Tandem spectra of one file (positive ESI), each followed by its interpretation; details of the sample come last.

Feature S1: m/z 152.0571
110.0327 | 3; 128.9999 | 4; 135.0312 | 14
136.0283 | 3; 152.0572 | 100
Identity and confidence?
Composition C5H6N5O+; not identified further. Retention time: 36 s.
Fragment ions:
- 135.0312 = C5H3N4O+
- 152.0572 = C5H6N5O+ precursor

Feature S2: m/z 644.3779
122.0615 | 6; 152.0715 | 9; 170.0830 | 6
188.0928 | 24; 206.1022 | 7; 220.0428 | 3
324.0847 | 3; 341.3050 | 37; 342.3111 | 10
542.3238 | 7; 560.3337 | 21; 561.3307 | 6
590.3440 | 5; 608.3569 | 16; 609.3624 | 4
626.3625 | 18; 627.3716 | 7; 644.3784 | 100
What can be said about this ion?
Ion C29H59NO12P+, likely [M+H]+ of C29H58NO12P; structure open. Class: Glycerophospholipids. Retention time: 466 s.
Possible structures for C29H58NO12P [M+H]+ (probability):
- 0.18 CCCCCCCCCCCCCCCCCC(=O)OCC(O)COP(=O)(O)OCCNCC1(O)OCC(O)C(O)C1O
- 0.17 CCCCCCCCCCCCCCCCCC(=O)OC(CO)COP(=O)(O)OCCNCC1(O)OCC(O)C(O)C1O
- 0.65 other
Fragment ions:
- 152.0715 = C8H10NO2+
- 188.0928 = C8H14NO4+
- 206.1022 = C8H16NO5+
- 324.0847 = C11H19NO8P+
- 341.3050 = C21H41O3+
- 542.3238 = C28H49NO7P+
- 560.3337 = C28H51NO8P+
- 590.3440 = C29H53NO9P+
- 608.3569 = C29H55NO10P+
- 644.3784 = C29H59NO12P+ precursor

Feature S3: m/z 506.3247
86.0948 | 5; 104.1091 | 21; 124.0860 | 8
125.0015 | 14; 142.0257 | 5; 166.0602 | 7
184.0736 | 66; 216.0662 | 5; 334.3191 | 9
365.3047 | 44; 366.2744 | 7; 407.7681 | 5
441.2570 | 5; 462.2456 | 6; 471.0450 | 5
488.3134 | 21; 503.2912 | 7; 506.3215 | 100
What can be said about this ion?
Composition C25H49NO7P+; not identified further. Class: Glycerophospholipids. Retention time: 461 s.
Fragment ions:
- 142.0257 = C2H9NO4P+
- 184.0736 = C5H15NO4P+
- 216.0662 = C12H10NO3+
- 365.3047 = C23H41O3+
- 488.3134 = C25H47NO6P+
- 506.3215 = C25H49NO7P+ precursor

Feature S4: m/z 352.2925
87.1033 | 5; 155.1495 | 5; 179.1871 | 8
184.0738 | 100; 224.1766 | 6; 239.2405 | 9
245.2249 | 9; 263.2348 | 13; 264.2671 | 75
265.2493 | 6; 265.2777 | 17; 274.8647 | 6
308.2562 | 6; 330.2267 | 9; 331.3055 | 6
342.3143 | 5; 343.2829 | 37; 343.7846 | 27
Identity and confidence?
No annotation. Retention time: 533 s.

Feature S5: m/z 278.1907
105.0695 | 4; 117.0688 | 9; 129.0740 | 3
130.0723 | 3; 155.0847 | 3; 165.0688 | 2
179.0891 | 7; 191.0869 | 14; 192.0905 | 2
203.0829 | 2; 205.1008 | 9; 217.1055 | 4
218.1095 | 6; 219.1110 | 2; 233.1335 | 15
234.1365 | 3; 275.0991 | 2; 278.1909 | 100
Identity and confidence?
Composition C20H24N+; not identified further. Retention time: 262 s.
Fragment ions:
- 105.0695 = C8H9+
- 155.0847 = C12H11+
- 191.0869 = C15H11+
- 205.1008 = C16H13+
- 218.1095 = C17H14+•
- 233.1335 = C18H17+
- 278.1909 = C20H24N+ precursor

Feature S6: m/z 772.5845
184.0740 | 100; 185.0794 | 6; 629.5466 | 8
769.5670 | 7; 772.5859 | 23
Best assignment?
Composition C43H83NO8P+; not identified further. Class: Glycerophospholipids. Retention time: 640 s.
Fragment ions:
- 184.0740 = C5H15NO4P+
- 772.5859 = C43H83NO8P+ precursor

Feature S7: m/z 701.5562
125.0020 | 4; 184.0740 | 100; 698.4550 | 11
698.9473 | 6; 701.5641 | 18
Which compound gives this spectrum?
Ion C39H78N2O6P+, likely [M+H]+ of C39H77N2O6P; structure open. Class: Sphingolipids. Retention time: 709 s.
Fragment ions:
- 184.0740 = C5H15NO4P+
- 701.5641 = C39H78N2O6P+ precursor

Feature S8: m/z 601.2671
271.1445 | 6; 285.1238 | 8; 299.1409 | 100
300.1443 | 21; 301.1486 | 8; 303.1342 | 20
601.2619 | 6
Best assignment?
Composition C33H37N4O7+; not identified further. Class: Tetrapyrroles and derivatives. Retention time: 309 s.
Fragment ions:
- 271.1445 = C16H19N2O2+
- 285.1238 = C16H17N2O3+
- 299.1409 = C17H19N2O3+
- 303.1342 = C16H19N2O4+
- 601.2619 = C33H37N4O7+ precursor

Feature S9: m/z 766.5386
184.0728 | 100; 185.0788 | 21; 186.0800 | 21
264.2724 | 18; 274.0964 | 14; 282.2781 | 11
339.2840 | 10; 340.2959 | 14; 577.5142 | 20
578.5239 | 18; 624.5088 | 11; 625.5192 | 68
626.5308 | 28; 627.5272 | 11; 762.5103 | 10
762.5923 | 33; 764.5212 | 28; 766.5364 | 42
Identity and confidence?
Composition C43H77NO8P+; not identified further. Class: Glycerophospholipids. Retention time: 880 s.
Fragment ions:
- 184.0728 = C5H15NO4P+
- 274.0964 = C12H19O5P+•
- 282.2781 = C18H36NO+
- 625.5192 = C41H69O4+
- 626.5308 = C37H73NO4P+
- 766.5364 = C43H77NO8P+ precursor

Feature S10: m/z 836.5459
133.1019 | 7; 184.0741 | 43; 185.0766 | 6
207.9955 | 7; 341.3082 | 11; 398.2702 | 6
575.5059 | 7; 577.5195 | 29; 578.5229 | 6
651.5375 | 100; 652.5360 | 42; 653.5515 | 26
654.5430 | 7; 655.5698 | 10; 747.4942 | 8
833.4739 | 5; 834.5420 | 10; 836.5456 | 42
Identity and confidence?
Ion C46H79NO10P+, likely [M+H]+ of C46H78NO10P; structure open. Class: Glycerophospholipids. Retention time: 880 s.
Fragment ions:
- 133.1019 = C10H13+
- 184.0741 = C5H15NO4P+
- 341.3082 = C24H39N+•
- 398.2702 = C25H36NO3+
- 575.5059 = C37H67O4+
- 577.5195 = C37H69O4+
- 653.5515 = C43H73O4+
- 655.5698 = C43H75O4+
- 747.4942 = C43H72O8P+
- 836.5456 = C46H79NO10P+ precursor

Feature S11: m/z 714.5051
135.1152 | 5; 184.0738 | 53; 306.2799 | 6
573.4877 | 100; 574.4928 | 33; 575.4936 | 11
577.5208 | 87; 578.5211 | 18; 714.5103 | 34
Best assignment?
Composition C39H73NO8P+; not identified further. Class: Glycerophospholipids. Retention time: 737 s.
Fragment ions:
- 184.0738 = C5H15NO4P+
- 306.2799 = C20H36NO+
- 573.4877 = C37H65O4+
- 577.5208 = C37H69O4+
- 714.5103 = C39H73NO8P+ precursor

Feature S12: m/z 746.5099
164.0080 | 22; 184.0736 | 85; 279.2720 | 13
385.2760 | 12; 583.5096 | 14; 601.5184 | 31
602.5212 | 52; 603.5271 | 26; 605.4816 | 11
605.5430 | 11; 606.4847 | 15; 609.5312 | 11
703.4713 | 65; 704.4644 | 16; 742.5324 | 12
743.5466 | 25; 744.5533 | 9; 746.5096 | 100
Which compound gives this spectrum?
Composition C41H74NNaO7P+; not identified further. Class: Glycerophospholipids. Another ion of the same compound would help confirm this. Retention time: 878 s.
Fragment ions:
- 164.0080 = C2H8NNaO4P+
- 385.2760 = C25H37O3+
- 703.4713 = C39H69NaO7P+
- 704.4644 = C38H68NNaO7P+

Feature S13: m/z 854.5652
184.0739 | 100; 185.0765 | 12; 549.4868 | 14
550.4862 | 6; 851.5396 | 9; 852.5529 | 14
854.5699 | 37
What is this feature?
Ion C50H81NO8P+, likely [M+H]+ of C50H80NO8P; structure open. Class: Glycerophospholipids. Retention time: 740 s.
Fragment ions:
- 184.0739 = C5H15NO4P+
- 549.4868 = C35H65O4+
- 550.4862 = C34H64NO4+
- 854.5699 = C50H81NO8P+ precursor

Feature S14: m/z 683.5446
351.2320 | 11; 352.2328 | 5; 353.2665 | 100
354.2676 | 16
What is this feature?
Composition C38H76NaO8+; not identified further. Retention time: 560 s.
Fragment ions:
- 353.2665 = C19H38NaO4+

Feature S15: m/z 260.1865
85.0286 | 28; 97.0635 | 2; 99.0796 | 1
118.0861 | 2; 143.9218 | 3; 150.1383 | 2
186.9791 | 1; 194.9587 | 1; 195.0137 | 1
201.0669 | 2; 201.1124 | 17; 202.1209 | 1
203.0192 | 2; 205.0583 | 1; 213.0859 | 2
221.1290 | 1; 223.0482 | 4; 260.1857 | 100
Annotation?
Composition C13H26NO4+; not identified further. Retention time: 152 s.
Fragment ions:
- 85.0286 = C4H5O2+
- 99.0796 = C6H11O+
- 118.0861 = C5H12NO2+
- 201.1124 = C10H17O4+
- 260.1857 = C13H26NO4+ precursor

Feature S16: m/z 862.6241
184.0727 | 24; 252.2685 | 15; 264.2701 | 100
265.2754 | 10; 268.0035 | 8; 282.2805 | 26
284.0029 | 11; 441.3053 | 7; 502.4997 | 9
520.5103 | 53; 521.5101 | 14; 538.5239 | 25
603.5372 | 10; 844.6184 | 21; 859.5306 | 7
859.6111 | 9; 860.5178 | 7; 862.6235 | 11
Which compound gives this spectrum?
Ion C46H88NO13+, likely [M+H]+ of C46H87NO13; structure open. Class: Sphingolipids. Retention time: 710 s.
Fragment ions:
- 184.0727 = C9H12O4+•
- 252.2685 = C17H34N+
- 264.2701 = C18H34N+
- 282.2805 = C18H36NO+
- 284.0029 = C10H6NO9+
- 441.3053 = C21H45O9+
- 502.4997 = C34H64NO+
- 520.5103 = C34H66NO2+
- 603.5372 = C39H71O4+
- 844.6184 = C46H86NO12+
- 862.6235 = C46H88NO13+ precursor

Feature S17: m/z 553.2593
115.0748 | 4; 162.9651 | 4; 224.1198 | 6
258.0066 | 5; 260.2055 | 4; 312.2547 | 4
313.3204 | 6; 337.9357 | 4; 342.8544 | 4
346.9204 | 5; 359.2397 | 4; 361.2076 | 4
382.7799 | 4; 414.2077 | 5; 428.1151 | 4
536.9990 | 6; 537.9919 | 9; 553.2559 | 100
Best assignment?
No confident match or formula. Retention time: 584 s.

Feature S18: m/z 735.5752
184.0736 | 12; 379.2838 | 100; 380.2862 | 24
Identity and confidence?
Composition C42H80NaO8+; not identified further. Class: Glycerolipids. Retention time: 571 s.
Fragment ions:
- 184.0736 = C9H12O4+•

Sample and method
Organism or sample type: Mus musculus
MS platform: maXis
Treatment: poly I:C, no Streptococcus
Material: fetal intestine
Title: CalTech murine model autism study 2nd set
